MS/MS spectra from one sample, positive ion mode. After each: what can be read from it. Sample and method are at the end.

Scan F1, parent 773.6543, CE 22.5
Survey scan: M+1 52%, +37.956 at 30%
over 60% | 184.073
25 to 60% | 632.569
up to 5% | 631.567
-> SM 39:1;O2, C44H89N2O6P, [M+H]+; sphingomyelin by its class-specific fragments. RT = 588 s.
Peak formulas, by exact mass: 184.073 C5H15NO4P+

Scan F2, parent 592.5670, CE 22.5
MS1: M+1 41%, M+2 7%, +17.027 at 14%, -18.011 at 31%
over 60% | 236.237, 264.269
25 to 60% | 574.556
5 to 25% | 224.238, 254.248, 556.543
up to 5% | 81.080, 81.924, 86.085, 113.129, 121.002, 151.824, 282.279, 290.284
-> [M+H]+ of Cer 38:2;O2, C38H73NO3 (rule-based lipid annotation). RT = 588 s.
Peak formulas, by exact mass: 224.238 C15H30N+ | 236.237 C16H30N+ | 254.248 C16H32NO+ | 264.269 C18H34N+ | 282.279 C18H36NO+ | 290.284 C20H36N+ | 556.543 C38H70NO+ (loss of 2 H2O) | 574.556 C38H72NO2+ (loss of H2O)

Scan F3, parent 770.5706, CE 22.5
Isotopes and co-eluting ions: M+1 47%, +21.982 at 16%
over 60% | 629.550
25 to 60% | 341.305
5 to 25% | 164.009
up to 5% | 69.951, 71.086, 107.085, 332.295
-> Fragments are those of a phosphatidylethanolamine. Mass fits PE 38:3, C43H80NO8P, as [M+H]+. RT = 589 s.
Peak formulas, by exact mass: 341.305 C21H41O3+ | 629.550 C41H73O4+ (loss of C2H8NO4P)

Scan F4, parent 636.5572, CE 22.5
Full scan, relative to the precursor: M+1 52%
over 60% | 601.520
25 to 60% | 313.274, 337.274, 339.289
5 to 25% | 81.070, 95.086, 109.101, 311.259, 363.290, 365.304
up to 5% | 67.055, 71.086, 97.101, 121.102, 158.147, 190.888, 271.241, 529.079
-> Level 3: DG 36:3 | C39H70O5 | [M+NH4]+. RT = 589 s.
Peak formulas, by exact mass: 81.070 C6H9+ | 95.086 C7H11+ | 109.101 C8H13+ | 271.241 C20H31+ | 311.259 C19H35O3+ | 313.274 C19H37O3+ | 337.274 C21H37O3+ | 339.289 C21H39O3+ | 363.290 C23H39O3+ | 365.304 C23H41O3+ | 601.520 C39H69O4+ (loss of H2O + NH3)

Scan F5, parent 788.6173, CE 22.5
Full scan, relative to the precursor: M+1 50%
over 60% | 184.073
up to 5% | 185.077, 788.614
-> Likely formula C44H86NO8P ([M+H]+, ion C44H87NO8P+). RT = 590 s.
Peak formulas, by exact mass: 184.073 C5H15NO4P+ | 788.614 C44H87NO8P+ precursor

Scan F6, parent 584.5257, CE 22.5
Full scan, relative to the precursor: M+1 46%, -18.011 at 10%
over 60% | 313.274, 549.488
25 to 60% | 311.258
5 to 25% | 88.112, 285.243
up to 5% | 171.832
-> Head-group and chain ions give diacylglycerol: DG 16:0_16:1, C35H66O5, [M+NH4]+. RT = 591 s.
Peak formulas, by exact mass: 88.112 C5H14N+ | 285.243 C17H33O3+ | 311.258 C19H35O3+ | 313.274 C19H37O3+ | 549.488 C35H65O4+ (loss of H2O + NH3)

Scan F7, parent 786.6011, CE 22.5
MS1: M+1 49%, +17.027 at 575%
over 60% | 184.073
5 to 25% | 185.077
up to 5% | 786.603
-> Composition C44H85NO8P+; not identified further. RT = 592 s.
Peak formulas, by exact mass: 184.073 C5H15NO4P+ | 786.603 C44H85NO8P+ precursor

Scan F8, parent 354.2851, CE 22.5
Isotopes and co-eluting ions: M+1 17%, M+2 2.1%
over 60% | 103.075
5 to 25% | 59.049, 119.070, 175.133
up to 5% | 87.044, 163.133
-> Likely formula C17H36O6 ([M+NH4]+, ion C17H40NO6+). RT = 592 s.
Possible structures for C17H36O6 [M+NH4]+ (probability): CCCCOCCOCCOCOCCOCCOCCCC, p=24% | none of these, p=76%
Peak formulas, by exact mass: 59.049 C3H7O+ | 87.044 C4H7O2+ | 103.075 C5H11O2+ | 119.070 C5H11O3+ | 175.133 C9H19O3+ (loss of C8H21NO3)

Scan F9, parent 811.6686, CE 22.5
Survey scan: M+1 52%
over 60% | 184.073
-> Likely formula C47H91N2O6P ([M+H]+, ion C47H92N2O6P+). Likely class: Sphingolipids. RT = 592 s.
Peak formulas, by exact mass: 184.073 C5H15NO4P+

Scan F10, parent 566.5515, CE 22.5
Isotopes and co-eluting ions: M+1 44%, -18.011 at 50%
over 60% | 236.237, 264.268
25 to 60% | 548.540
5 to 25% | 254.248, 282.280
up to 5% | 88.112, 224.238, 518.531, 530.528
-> Fragments are those of a ceramide. Mass fits Cer 36:1;O2, C36H71NO3, as [M+H]+. RT = 594 s.
Peak formulas, by exact mass: 88.112 C5H14N+ | 236.237 C16H30N+ | 254.248 C16H32NO+ | 264.268 C18H34N+ | 282.280 C18H36NO+ | 530.528 C36H68NO+ (loss of 2 H2O) | 548.540 C36H70NO2+ (loss of H2O)

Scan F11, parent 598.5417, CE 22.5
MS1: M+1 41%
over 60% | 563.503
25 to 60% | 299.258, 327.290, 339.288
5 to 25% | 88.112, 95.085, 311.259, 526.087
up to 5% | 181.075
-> Composition C36H72NO5+; not identified further. RT = 594 s.
Peak formulas, by exact mass: 95.085 C7H11+ | 299.258 C18H35O3+ | 311.259 C19H35O3+ | 327.290 C20H39O3+ | 339.288 C21H39O3+ | 563.503 C36H67O4+ (loss of H2O + NH3)

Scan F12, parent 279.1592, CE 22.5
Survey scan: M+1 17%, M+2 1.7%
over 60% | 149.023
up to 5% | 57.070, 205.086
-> Composition C16H23O4+; not identified further. RT = 594 s.
Possible structures for C16H22O4 [M+H]+ (probability): Dibutyl phthalate, CCCCOC(=O)c1ccccc1C(=O)OCCCC, p=44% | Diisobutyl phthalate, CC(C)COC(=O)c1ccccc1C(=O)OCC(C)C, p=7% | Butyl isobutyl phthalate, CCCCOC(=O)c1ccccc1C(=O)OCC(C)C, p=6% | Octyl hydrogen phthalate, CCCCCCCCOC(=O)c1ccccc1C(=O)O, p=5% | none of these, p=38%
Peak formulas, by exact mass: 149.023 C8H5O3+ (loss of C8H18O)

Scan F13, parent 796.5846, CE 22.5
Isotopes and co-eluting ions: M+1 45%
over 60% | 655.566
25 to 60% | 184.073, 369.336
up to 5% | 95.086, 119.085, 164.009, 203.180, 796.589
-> Composition C45H83NO8P+; not identified further. Likely class: Glycerophospholipids. RT = 595 s.
Peak formulas, by exact mass: 184.073 C5H15NO4P+ | 203.180 C15H23+ | 369.336 C23H45O3+ | 655.566 C43H75O4+ (loss of C2H8NO4P) | 796.589 C45H83NO8P+ precursor

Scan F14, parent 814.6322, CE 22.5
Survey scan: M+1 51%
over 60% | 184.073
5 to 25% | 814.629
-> Likely formula C46H88NO8P ([M+H]+, ion C46H89NO8P+). RT = 596 s.
Peak formulas, by exact mass: 184.073 C5H15NO4P+ | 814.629 C46H89NO8P+ precursor

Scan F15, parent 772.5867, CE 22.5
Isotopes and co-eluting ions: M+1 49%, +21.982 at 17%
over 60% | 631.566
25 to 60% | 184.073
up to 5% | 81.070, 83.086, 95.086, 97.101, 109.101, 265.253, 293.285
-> Composition C43H83NO8P+; not identified further. RT = 597 s.
Peak formulas, by exact mass: 184.073 C5H15NO4P+ | 631.566 C41H75O4+ (loss of C2H8NO4P)

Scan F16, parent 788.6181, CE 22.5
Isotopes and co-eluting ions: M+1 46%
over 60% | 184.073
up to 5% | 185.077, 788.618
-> Likely formula C44H86NO8P ([M+H]+, ion C44H87NO8P+). RT = 598 s.
Peak formulas, by exact mass: 184.073 C5H15NO4P+ | 788.618 C44H87NO8P+ precursor

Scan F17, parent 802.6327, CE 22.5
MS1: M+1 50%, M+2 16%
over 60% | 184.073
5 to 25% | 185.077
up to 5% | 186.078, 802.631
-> Likely formula C45H88NO8P ([M+H]+, ion C45H89NO8P+). Likely class: Glycerophospholipids. RT = 599 s.
Peak formulas, by exact mass: 184.073 C5H15NO4P+ | 802.631 C45H89NO8P+ precursor

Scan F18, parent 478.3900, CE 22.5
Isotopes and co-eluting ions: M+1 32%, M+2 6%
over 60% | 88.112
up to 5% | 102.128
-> Composition C29H52NO4+; not identified further. RT = 601 s.
Peak formulas, by exact mass: 88.112 C5H14N+

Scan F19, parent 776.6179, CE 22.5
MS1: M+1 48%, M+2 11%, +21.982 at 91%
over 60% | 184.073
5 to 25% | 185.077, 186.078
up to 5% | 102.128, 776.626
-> Lipid: PC 35:0 (C43H86NO8P, [M+H]+). RT = 602 s.
Peak formulas, by exact mass: 184.073 C5H15NO4P+

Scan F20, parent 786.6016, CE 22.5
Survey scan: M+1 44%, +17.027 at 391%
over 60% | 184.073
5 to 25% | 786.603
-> Fragments are those of a phosphatidylcholine. Mass fits PC 36:2, C44H84NO8P, as [M+H]+. Sum composition; the individual chains are not resolved. RT = 602 s.
Peak formulas, by exact mass: 184.073 C5H15NO4P+ | 786.603 C44H85NO8P+ precursor

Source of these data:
Organism or sample type: Homo sapiens
MS platform: Thermo Q Exactive Orbitrap
Material: HepG2 cells
Method: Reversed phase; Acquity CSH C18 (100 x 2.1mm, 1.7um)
Time: 24 h
Strain: HepG2
Treatment: untreated control
This injection: variable: Control
Project: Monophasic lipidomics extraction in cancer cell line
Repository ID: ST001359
